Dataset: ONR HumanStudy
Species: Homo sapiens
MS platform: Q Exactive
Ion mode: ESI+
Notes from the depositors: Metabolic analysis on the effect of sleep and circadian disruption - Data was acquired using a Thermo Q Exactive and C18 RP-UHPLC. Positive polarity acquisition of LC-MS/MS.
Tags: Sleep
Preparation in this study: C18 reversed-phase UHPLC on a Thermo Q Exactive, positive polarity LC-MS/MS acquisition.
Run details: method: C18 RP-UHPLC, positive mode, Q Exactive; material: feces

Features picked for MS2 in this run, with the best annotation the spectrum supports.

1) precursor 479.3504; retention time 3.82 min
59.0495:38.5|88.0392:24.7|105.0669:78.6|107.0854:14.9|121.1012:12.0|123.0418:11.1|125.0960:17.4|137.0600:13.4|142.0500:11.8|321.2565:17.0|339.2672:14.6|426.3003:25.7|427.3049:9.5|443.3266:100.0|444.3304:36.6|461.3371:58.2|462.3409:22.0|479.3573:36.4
Ion C27H47N2O5+, likely [M+H]+ of C27H46N2O5; structure open. Estimated probability 0.78.
Assigned peaks: m/z 59.0495 C3H7O+; m/z 88.0392 C3H6NO2+; m/z 105.0669 C3H9N2O2+; m/z 107.0854 C8H11+; m/z 121.1012 C9H13+; m/z 137.0600 C8H9O2+; m/z 142.0500 C6H8NO3+; m/z 321.2565 C24H33+; m/z 339.2672 C24H35O+; m/z 426.3003 C27H40NO3+; m/z 443.3266 C27H43N2O3+; m/z 461.3371 C27H45N2O4+

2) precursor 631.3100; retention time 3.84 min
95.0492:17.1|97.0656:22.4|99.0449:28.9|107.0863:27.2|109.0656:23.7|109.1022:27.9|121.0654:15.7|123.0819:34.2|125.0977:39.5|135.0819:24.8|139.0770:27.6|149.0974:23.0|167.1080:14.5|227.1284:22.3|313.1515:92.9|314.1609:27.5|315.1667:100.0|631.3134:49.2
Composition C32H48NaO11+; not identified further. This ion alone may not settle the call. Estimated probability 0.95.
Assigned peaks: m/z 95.0492 C6H7O+; m/z 97.0656 C6H9O+; m/z 99.0449 C5H7O2+; m/z 107.0863 C8H11+; m/z 109.0656 C7H9O+; m/z 109.1022 C8H13+; m/z 121.0654 C8H9O+; m/z 227.1284 C12H19O4+; m/z 313.1515 C12H25O9+; m/z 315.1667 C12H27O9+; m/z 631.3134 C32H48NaO11+ (precursor)

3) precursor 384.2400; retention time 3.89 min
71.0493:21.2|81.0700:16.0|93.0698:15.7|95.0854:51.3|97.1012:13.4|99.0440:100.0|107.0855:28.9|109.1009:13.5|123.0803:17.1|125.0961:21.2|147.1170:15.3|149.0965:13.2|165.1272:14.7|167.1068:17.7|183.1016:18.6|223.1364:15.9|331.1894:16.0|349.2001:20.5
Ion C20H34NO6+, likely [M+NH4]+ of C20H30O6; structure open. Estimated probability 0.94.
Assigned peaks: m/z 71.0493 C4H7O+; m/z 81.0700 C6H9+; m/z 93.0698 C7H9+; m/z 95.0854 C7H11+; m/z 97.1012 C7H13+; m/z 99.0440 C5H7O2+; m/z 107.0855 C8H11+; m/z 109.1009 C8H13+; m/z 147.1170 C11H15+; m/z 149.0965 C10H13O+; m/z 165.1272 C11H17O+; m/z 167.1068 C10H15O2+; m/z 183.1016 C10H15O3+; m/z 331.1894 C20H27O4+; m/z 349.2001 C20H29O5+

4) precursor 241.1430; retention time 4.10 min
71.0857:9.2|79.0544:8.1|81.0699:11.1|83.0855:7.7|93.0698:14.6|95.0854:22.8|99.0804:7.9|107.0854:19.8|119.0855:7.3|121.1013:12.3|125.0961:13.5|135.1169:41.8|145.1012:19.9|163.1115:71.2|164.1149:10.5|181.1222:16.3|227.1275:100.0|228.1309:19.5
Ion C13H21O4+, likely [M+H]+ of C13H20O4; structure open. Estimated probability 0.97.
Assigned peaks: m/z 71.0857 C5H11+; m/z 79.0544 C6H7+; m/z 81.0699 C6H9+; m/z 83.0855 C6H11+; m/z 93.0698 C7H9+; m/z 95.0854 C7H11+; m/z 99.0804 C6H11O+; m/z 107.0854 C8H11+; m/z 119.0855 C9H11+; m/z 121.1013 C9H13+; m/z 135.1169 C10H15+; m/z 145.1012 C11H13+; m/z 163.1115 C11H15O+; m/z 181.1222 C11H17O2+; m/z 227.1275 C12H19O4+

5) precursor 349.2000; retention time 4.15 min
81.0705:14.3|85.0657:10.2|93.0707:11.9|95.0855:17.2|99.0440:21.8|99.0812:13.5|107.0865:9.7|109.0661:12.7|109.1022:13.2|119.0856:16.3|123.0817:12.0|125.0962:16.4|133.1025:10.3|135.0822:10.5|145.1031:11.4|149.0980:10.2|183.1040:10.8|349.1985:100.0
Composition C20H29O5+; not identified further. Possibly formed in the source. Estimated probability 0.96.
Assigned peaks: m/z 81.0705 C6H9+; m/z 85.0657 C5H9O+; m/z 93.0707 C7H9+; m/z 95.0855 C7H11+; m/z 99.0440 C5H7O2+; m/z 99.0812 C6H11O+; m/z 107.0865 C8H11+; m/z 109.1022 C8H13+; m/z 119.0856 C9H11+; m/z 349.1985 C20H29O5+ (precursor)

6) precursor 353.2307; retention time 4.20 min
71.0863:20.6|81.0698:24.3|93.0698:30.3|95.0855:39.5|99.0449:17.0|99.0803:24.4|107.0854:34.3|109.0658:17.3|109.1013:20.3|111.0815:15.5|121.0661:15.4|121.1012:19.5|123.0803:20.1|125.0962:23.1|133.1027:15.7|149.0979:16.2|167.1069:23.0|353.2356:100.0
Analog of Sterebin A (CC(=O)C=CC1C(C)(O)C(O)C(O)C2C(C)(C)CCCC21C); mass difference +42.0106, +C2H2O. Likely C20H32O5, observed as [M+H]+. The scaffold is a hypothesis.
Assigned peaks: m/z 71.0863 C5H11+; m/z 81.0698 C6H9+; m/z 93.0698 C7H9+; m/z 95.0855 C7H11+; m/z 99.0449 C5H7O2+; m/z 99.0803 C6H11O+; m/z 107.0854 C8H11+; m/z 109.0658 C7H9O+; m/z 109.1013 C8H13+; m/z 111.0815 C7H11O+; m/z 121.1012 C9H13+; m/z 167.1069 C10H15O2+; m/z 353.2356 C20H33O5+ (precursor)

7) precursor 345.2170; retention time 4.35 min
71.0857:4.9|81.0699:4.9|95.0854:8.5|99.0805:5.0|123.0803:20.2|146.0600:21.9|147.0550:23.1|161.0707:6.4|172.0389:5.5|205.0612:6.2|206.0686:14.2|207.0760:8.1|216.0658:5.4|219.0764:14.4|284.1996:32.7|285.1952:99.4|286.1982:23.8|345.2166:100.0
Ion C20H29N2O3+, likely [M+H]+ of C20H28N2O3; structure open. Estimated probability 0.83.
Assigned peaks: m/z 71.0857 C5H11+; m/z 81.0699 C6H9+; m/z 95.0854 C7H11+; m/z 99.0805 C6H11O+; m/z 146.0600 C9H8NO+; m/z 147.0550 C8H7N2O+; m/z 161.0707 C9H9N2O+; m/z 172.0389 C10H6NO2+; m/z 205.0612 C10H9N2O3+; m/z 206.0686 C10H10N2O3+•; m/z 207.0760 C10H11N2O3+; m/z 216.0658 C12H10NO3+; m/z 219.0764 C11H11N2O3+; m/z 284.1996 C19H26NO+; m/z 285.1952 C18H25N2O+; m/z 345.2166 C20H29N2O3+ (precursor)

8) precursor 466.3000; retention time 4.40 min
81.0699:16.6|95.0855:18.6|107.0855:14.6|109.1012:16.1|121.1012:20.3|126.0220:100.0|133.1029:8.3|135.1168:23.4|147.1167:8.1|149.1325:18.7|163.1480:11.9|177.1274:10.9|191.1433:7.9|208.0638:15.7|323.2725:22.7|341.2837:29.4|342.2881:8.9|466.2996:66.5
Neutral formula C26H45NO5S ([M+H-H2O]+); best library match Taurolithocholic acid, SMILES CC(CCC(=O)NCCS(=O)(=O)O)C1CCC2C3CCC4CC(O)CCC4(C)C3CCC12C. Regioisomers cannot be ruled out by MS2.
Assigned peaks: m/z 81.0699 C6H9+; m/z 95.0855 C7H11+; m/z 107.0855 C8H11+; m/z 109.1012 C8H13+; m/z 121.1012 C9H13+; m/z 126.0220 C2H8NO3S+; m/z 135.1168 C10H15+; m/z 147.1167 C11H15+; m/z 149.1325 C11H17+; m/z 163.1480 C12H19+; m/z 177.1274 C12H17O+; m/z 191.1433 C13H19O+; m/z 208.0638 C7H14NO4S+ (*C(C)CCC(=O)NCCS(=O)(=O)O); m/z 323.2725 C24H35+; m/z 341.2837 C24H37O+; m/z 466.2996 C26H44NO4S+ (precursor)
